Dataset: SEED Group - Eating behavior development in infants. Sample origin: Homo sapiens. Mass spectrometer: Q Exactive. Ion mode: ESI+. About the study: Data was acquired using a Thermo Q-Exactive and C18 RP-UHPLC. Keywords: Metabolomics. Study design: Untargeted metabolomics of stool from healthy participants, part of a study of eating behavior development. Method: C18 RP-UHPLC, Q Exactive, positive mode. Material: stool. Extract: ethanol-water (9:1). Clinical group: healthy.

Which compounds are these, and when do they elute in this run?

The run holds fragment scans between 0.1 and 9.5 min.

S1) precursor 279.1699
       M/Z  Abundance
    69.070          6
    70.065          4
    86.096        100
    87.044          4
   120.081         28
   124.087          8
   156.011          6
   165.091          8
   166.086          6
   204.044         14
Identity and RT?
Ion C15H23N2O3+, likely [M+H]+ of C15H22N2O3; structure open. Class: Carboxylic acids and derivatives. tR 2.63 min.
Structure candidates for C15H22N2O3 [M+H]+, most likely first: H-Ile-Phe, CCC(C)C(N)C(=O)NC(Cc1ccccc1)C(=O)O: 0.16; H-Leu-Phe-OH, CC(C)CC(N)C(=O)NC(Cc1ccccc1)C(=O)O: 0.12; none of these: 0.72
Peak assignments: 69.070: C5H9+; 70.065: C4H8N+; 86.096: C5H12N+; 87.044: C4H7O2+; 120.081: C8H10N+; 165.091: C10H13O2+; 166.086: C9H12NO2+

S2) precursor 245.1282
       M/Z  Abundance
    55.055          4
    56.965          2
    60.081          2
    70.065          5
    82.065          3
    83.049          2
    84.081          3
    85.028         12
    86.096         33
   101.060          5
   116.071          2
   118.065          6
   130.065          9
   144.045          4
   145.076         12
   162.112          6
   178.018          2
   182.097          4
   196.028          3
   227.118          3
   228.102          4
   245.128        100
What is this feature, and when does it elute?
The ion is C14H17N2O2+. tR 2.60 min.
Peak assignments: 55.055: C4H7+; 60.081: C3H10N+; 70.065: C4H8N+; 82.065: C5H8N+; 83.049: C5H7O+; 84.081: C5H10N+; 85.028: C4H5O2+; 86.096: C5H12N+; 101.060: C5H9O2+; 116.071: C5H10NO2+; 118.065: C8H8N+; 130.065: C9H8N+; 144.045: C9H6NO+; 145.076: C9H9N2+; 182.097: C13H12N+ loss of CH5NO2; 227.118: C14H15N2O+ loss of H2O; 228.102: C14H14NO2+ loss of NH3; 245.128: C14H17N2O2+ (precursor)

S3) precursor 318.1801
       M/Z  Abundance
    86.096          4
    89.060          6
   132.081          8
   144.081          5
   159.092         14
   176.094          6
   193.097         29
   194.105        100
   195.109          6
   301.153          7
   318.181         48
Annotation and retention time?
Ion formula probably C17H24N3O3+. tR 2.93 min.
Peak assignments: 86.096: C5H12N+; 132.081: C9H10N+; 144.081: C10H10N+; 159.092: C10H11N2+; 193.097: C10H13N2O2+; 194.105: C10H14N2O2+•; 301.153: C17H21N2O3+ loss of NH3; 318.181: C17H24N3O3+ (precursor)

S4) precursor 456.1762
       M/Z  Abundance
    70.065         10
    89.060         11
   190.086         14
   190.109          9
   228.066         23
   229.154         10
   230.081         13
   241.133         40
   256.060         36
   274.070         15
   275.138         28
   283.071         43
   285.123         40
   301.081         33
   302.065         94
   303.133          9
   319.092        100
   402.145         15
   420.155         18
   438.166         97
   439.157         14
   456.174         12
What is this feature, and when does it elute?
Ion C23H26N3O7+, likely [M+H]+ of C23H25N3O7; structure open. tR 3.06 min.
Structure candidates for C23H25N3O7 [M+H]+, most likely first: CN(C)c1ccc(O)c2c(O)c3c(cc12)CC1C(N(C)C)C(=O)C(C(N)=O)=C(O)C1(O)C3=O: 0.20; none of these: 0.80
Peak assignments: 70.065: C4H8N+; 89.060: C4H9O2+; 190.086: C11H12NO2+; 228.066: C13H10NO3+; 230.081: C13H12NO3+; 241.133: C15H17N2O+; 256.060: C14H10NO4+; 274.070: C14H12NO5+; 275.138: C15H19N2O3+; 283.071: C15H11N2O4+; 285.123: C16H17N2O3+; 301.081: C15H13N2O5+; 302.065: C15H12NO6+; 303.133: C16H19N2O4+; 319.092: C15H15N2O6+; 402.145: C23H20N3O4+ loss of 3 H2O; 420.155: C23H22N3O5+ loss of 2 H2O; 438.166: C23H24N3O6+ loss of H2O; 456.174: C23H26N3O7+ (precursor)

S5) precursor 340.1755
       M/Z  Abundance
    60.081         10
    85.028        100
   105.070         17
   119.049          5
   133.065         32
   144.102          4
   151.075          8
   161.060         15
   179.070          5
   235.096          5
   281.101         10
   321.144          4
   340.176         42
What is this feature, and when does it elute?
The ion is C17H26NO6+. Class: Fatty Acyls. tR 2.62 min.
Peak assignments: 60.081: C3H10N+; 85.028: C4H5O2+; 105.070: C8H9+; 119.049: C8H7O+; 133.065: C9H9O+; 144.102: C7H14NO2+; 151.075: C9H11O2+; 161.060: C10H9O2+; 179.070: C10H11O3+; 235.096: C13H15O4+; 281.101: C14H17O6+ loss of C3H9N; 340.176: C17H26NO6+ (precursor)

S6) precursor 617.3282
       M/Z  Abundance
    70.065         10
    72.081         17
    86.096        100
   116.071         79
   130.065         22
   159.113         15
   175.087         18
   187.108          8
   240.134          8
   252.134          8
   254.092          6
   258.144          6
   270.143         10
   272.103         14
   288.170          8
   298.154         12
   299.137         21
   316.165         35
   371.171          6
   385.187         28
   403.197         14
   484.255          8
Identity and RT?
Ion C30H45N6O8+, likely [M+H]+ of C30H44N6O8; structure open. tR 2.99 min.
Peak assignments: 70.065: C4H8N+; 72.081: C4H10N+; 86.096: C5H12N+; 116.071: C5H10NO2+; 130.065: C9H8N+; 159.113: C7H15N2O2+; 175.087: C10H11N2O+; 187.108: C8H15N2O3+; 240.134: C11H18N3O3+; 252.134: C12H18N3O3+; 254.092: C14H12N3O2+; 258.144: C11H20N3O4+; 272.103: C14H14N3O3+; 288.170: C16H22N3O2+; 298.154: C17H20N3O2+; 316.165: C17H22N3O3+; 403.197: C20H27N4O5+; 484.255: C25H34N5O5+

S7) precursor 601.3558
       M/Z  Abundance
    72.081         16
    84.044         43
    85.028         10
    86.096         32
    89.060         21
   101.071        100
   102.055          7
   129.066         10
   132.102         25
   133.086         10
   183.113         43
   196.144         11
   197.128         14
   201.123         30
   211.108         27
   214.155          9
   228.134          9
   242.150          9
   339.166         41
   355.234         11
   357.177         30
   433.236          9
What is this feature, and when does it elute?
Ion C27H49N6O9+, likely [M+H]+ of C27H48N6O9; structure open. tR 3.29 min.
Peak assignments: 72.081: C4H10N+; 84.044: C4H6NO+; 85.028: C4H5O2+; 86.096: C5H12N+; 89.060: C4H9O2+; 101.071: C4H9N2O+; 102.055: C4H8NO2+; 129.066: C5H9N2O2+; 132.102: C6H14NO2+; 183.113: C9H15N2O2+; 196.144: C10H18N3O+; 197.128: C10H17N2O2+; 201.123: C9H17N2O3+; 211.108: C10H15N2O3+; 214.155: C10H20N3O2+; 228.134: C10H18N3O3+; 242.150: C11H20N3O3+; 339.166: C15H23N4O5+; 355.234: C17H31N4O4+; 357.177: C15H25N4O6+

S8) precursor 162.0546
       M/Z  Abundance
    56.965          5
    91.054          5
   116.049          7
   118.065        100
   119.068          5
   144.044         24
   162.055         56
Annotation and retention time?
[M+H]+, C9H7NO2, O=C(O)c1c[nH]c2ccccc12, Indole-3-carboxylic acid [level 2] A positional isomer or stereoisomer could give the same spectrum. tR 2.90 min.
Peak assignments: 91.054: C7H7+ loss of C2HNO2; 116.049: C8H6N+ loss of CH2O2; 118.065: C8H8N+ loss of CO2; 144.044: C9H6NO+ loss of H2O; 162.055: C9H8NO2+ (precursor)

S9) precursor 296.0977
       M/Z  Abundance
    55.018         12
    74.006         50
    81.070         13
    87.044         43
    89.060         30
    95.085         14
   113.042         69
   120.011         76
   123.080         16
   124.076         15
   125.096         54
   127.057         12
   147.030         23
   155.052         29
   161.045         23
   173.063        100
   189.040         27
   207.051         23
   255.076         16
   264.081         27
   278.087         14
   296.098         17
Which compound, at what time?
Ion C11H22NO4S2+, likely [M+H]+ of C11H21NO4S2; structure open. Class: Carboxylic acids and derivatives. tR 3.41 min.
Structure candidates for C11H21NO4S2 [M+H]+, most likely first: NC(CSSCCCCCCCC(=O)O)C(=O)O (in silico): 0.15; none of these: 0.85
Peak assignments: 55.018: C3H3O+; 74.006: C2H4NS+; 81.070: C6H9+; 87.044: C4H7O2+; 89.060: C4H9O2+; 95.085: C7H11+; 113.042: C6H9S+; 120.011: C3H6NO2S+; 123.080: C8H11O+; 124.076: C7H10NO+; 125.096: C8H13O+; 127.057: C7H11S+; 147.030: C6H11S2+; 155.052: C8H11OS+; 161.045: C7H13S2+; 173.063: C8H13O2S+; 189.040: C8H13OS2+; 207.051: C8H15O2S2+ loss of C3H7NO2; 278.087: C11H20NO3S2+ loss of H2O; 296.098: C11H22NO4S2+ (precursor)

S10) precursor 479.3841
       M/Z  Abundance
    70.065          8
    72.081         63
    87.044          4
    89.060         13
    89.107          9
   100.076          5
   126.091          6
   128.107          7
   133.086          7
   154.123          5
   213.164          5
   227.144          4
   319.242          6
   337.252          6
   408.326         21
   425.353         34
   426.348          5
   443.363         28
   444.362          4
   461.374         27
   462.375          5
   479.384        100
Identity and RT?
[M+H]+ of C28H50N2O4. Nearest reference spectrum Putrescine-CA, OC1CC2C(C(O)CC3CC(O)CCC32C)C2CCC(C(C)CCC(=O)NCCCCN)C12C; the fit is partial, so an isomer is as likely. tR 3.71 min.
Peak assignments: 72.081: C4H10N+; 89.107: C4H13N2+; 100.076: C5H10NO+; 126.091: C7H12NO+; 128.107: C7H14NO+; 154.123: C9H16NO+; 213.164: C16H21+; 227.144: C16H19O+; 408.326: C28H42NO+ loss of H9NO3; 425.353: C28H45N2O+ loss of 3 H2O; 443.363: C28H47N2O2+ loss of 2 H2O; 461.374: C28H49N2O3+ loss of H2O; 479.384: C28H51N2O4+ (precursor)

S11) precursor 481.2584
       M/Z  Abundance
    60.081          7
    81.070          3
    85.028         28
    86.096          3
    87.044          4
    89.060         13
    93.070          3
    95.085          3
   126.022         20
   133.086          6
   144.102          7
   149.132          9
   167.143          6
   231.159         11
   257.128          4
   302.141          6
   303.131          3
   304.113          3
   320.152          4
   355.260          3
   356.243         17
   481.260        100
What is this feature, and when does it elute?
Ion C21H41N2O8S+, likely [M+H]+ of C21H40N2O8S; structure open. tR 3.27 min.
Structure candidates for C21H40N2O8S [M+H]+, most likely first: C[N+](C)(C)CC(CC(=O)[O-])OC(=O)CCCCCCCCCCC(=O)NCCS(=O)(=O)O (in silico): 0.22; none of these: 0.78
Peak assignments: 60.081: C3H10N+; 81.070: C6H9+; 85.028: C4H5O2+; 86.096: C5H12N+; 87.044: C4H7O2+; 89.060: C4H9O2+; 93.070: C7H9+; 95.085: C7H11+; 126.022: C2H8NO3S+; 144.102: C7H14NO2+; 149.132: C11H17+; 167.143: C11H19O+; 231.159: C12H23O4+; 257.128: C15H17N2O2+; 302.141: C14H24NO4S+; 303.131: C13H21NO7+•; 320.152: C14H26NO5S+; 355.260: C19H35N2O4+; 356.243: C19H34NO5+; 481.260: C21H41N2O8S+ (precursor)

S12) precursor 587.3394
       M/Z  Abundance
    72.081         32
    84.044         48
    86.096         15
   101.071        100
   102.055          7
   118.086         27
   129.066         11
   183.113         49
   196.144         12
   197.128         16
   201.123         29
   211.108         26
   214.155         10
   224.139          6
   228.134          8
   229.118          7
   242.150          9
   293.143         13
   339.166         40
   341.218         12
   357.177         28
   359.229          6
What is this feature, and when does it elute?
Ion C26H47N6O9+, likely [M+H]+ of C26H46N6O9; structure open. tR 2.91 min.
Peak assignments: 72.081: C4H10N+; 84.044: C4H6NO+; 86.096: C5H12N+; 101.071: C4H9N2O+; 102.055: C4H8NO2+; 118.086: C5H12NO2+; 129.066: C5H9N2O2+; 183.113: C9H15N2O2+; 196.144: C10H18N3O+; 197.128: C10H17N2O2+; 201.123: C9H17N2O3+; 211.108: C10H15N2O3+; 214.155: C10H20N3O2+; 224.139: C11H18N3O2+; 228.134: C10H18N3O3+; 229.118: C10H17N2O4+; 242.150: C11H20N3O3+; 357.177: C15H25N4O6+; 359.229: C16H31N4O5+

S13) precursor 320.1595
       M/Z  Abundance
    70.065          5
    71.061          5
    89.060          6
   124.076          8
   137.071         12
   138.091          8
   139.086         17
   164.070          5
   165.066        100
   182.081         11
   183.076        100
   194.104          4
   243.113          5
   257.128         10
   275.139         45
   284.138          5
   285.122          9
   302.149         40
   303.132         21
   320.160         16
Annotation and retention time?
Ion C16H22N3O4+, likely [M+H]+ of C16H21N3O4; structure open. tR 2.89 min.
Peak assignments: 70.065: C4H8N+; 71.061: C3H7N2+; 124.076: C7H10NO+; 137.071: C7H9N2O+; 138.091: C8H12NO+; 139.086: C7H11N2O+; 164.070: C9H10NO2+; 165.066: C8H9N2O2+; 182.081: C9H12NO3+; 183.076: C8H11N2O3+; 243.113: C14H15N2O2+ loss of C2H7NO2; 257.128: C15H17N2O2+ loss of CH5NO2; 275.139: C15H19N2O3+ loss of CH3NO; 284.138: C16H18N3O2+ loss of 2 H2O; 302.149: C16H20N3O3+ loss of H2O; 320.160: C16H22N3O4+ (precursor)

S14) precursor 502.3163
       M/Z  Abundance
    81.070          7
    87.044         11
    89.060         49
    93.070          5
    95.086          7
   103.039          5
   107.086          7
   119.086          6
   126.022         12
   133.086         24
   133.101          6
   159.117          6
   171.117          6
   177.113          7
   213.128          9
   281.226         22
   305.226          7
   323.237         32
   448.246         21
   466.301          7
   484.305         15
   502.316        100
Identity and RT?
Ion formula probably C29H44NO6+. tR 3.65 min.
Peak assignments: 81.070: C6H9+; 87.044: C4H7O2+; 93.070: C7H9+; 95.086: C7H11+; 103.039: C4H7O3+; 107.086: C8H11+; 119.086: C9H11+; 159.117: C12H15+; 171.117: C13H15+; 213.128: C15H17O+; 281.226: C21H29+; 305.226: C23H29+; 323.237: C23H31O+; 484.305: C29H42NO5+ loss of H2O; 502.316: C29H44NO6+ (precursor)

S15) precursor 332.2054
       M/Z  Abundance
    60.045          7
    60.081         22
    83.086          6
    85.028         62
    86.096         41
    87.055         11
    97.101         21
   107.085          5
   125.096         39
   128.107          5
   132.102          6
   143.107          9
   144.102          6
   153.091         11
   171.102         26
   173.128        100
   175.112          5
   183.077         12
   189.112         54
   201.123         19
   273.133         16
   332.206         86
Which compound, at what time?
Fragments are those of a acylcarnitine. Mass fits CAR 9:1;O2, C16H29NO6, as [M+H]+. tR 2.73 min.
Peak assignments: 60.045: C2H6NO+; 60.081: C3H10N+; 83.086: C6H11+; 85.028: C4H5O2+; 86.096: C5H12N+; 97.101: C7H13+; 107.085: C8H11+; 125.096: C8H13O+; 128.107: C7H14NO+; 132.102: C6H14NO2+; 143.107: C8H15O2+; 144.102: C7H14NO2+; 153.091: C9H13O2+; 171.102: C9H15O3+; 175.112: C12H15O+; 189.112: C9H17O4+; 273.133: C13H21O6+ loss of C3H9N; 332.206: C16H30NO6+ (precursor)

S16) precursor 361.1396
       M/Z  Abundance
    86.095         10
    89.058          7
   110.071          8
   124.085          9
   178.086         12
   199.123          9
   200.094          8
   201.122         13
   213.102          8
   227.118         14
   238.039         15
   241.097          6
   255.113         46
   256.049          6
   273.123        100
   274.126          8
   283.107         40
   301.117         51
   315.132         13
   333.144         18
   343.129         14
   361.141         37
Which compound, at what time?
Ion C18H21N2O6+, likely [M+H]+ of C18H20N2O6; structure open. tR 2.81 min.
Structure candidates for C18H20N2O6 [M+H]+, most likely first: CC1=C(CCC(=O)O)C(=Cc2[nH]c(C=O)c(C)c2CCC(=O)O)NC1=O (in silico): 0.09; Cc1c(-c2[nH]c(C=O)c(CCC(=O)O)c2C)[nH]c(C=O)c1CCC(=O)O (in silico): 0.03; Cc1c(C=O)[nH]c(-c2[nH]c(C=O)c(C)c2CCC(=O)O)c1CCC(=O)O (in silico): 0.03; none of these: 0.85
Peak assignments: 178.086: C10H12NO2+; 199.123: C13H15N2+; 213.102: C13H13N2O+; 227.118: C14H15N2O+; 241.097: C14H13N2O2+; 255.113: C15H15N2O2+; 273.123: C15H17N2O3+ loss of C3H4O3; 283.107: C16H15N2O3+ loss of C2H6O3; 301.117: C16H17N2O4+ loss of C2H4O2; 315.132: C17H19N2O4+ loss of CH2O2; 333.144: C17H21N2O5+ loss of CO; 343.129: C18H19N2O5+ loss of H2O; 361.141: C18H21N2O6+ (precursor)
